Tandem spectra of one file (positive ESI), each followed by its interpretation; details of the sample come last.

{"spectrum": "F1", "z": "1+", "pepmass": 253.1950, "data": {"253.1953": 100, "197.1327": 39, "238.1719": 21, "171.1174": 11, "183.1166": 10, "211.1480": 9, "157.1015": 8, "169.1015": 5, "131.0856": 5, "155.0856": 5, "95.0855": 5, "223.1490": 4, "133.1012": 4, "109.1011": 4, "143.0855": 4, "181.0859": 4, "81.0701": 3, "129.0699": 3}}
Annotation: Composition C19H25+; not identified further. Retention 4.7 min.

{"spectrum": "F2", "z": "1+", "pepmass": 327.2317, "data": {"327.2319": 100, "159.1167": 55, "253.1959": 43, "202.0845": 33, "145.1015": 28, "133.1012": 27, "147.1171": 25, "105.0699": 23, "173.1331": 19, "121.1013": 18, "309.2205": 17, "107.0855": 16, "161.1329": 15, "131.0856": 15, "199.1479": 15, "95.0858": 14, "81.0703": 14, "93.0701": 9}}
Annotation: Composition C22H31O2+; not identified further. Class: Steroids and steroid derivatives. Retention 4.7 min.

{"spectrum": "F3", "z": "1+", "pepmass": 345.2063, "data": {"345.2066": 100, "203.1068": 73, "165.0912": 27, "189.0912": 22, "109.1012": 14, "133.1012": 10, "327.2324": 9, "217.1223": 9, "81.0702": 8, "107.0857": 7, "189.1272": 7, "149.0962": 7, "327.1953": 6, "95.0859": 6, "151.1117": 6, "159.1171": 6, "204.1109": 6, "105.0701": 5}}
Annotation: Composition C21H29O4+; not identified further. Retention 4.7 min.

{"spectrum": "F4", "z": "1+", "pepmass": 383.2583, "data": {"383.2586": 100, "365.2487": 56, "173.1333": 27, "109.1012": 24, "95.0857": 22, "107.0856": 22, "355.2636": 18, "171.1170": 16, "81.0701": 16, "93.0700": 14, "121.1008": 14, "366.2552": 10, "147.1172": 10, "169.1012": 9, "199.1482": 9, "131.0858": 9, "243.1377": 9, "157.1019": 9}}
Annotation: Composition C25H35O3+; not identified further. Retention 4.7 min.

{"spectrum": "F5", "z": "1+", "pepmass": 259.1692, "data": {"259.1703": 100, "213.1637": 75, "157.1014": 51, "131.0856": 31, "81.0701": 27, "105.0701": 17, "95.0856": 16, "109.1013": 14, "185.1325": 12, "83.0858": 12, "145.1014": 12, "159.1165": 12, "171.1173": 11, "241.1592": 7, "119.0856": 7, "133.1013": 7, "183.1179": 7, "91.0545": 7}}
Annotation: Composition C17H23O2+; not identified further. Retention 4.7 min.
Candidates for C17H22O2 [M+H]+, with the chance of each: CC1(C(=O)O)CCCC2(C)c3ccccc3CCC12: 0.14 | something else: 0.86

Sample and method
Organism: Rattus norvegicus
Acquired on: Q Exactive
Preparation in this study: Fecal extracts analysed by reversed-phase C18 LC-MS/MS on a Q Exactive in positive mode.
Treatment: prebiotic diet
Setting: normal light-dark cycle
Material: feces
Project: ONR Primary - Rat - fecal
Accession: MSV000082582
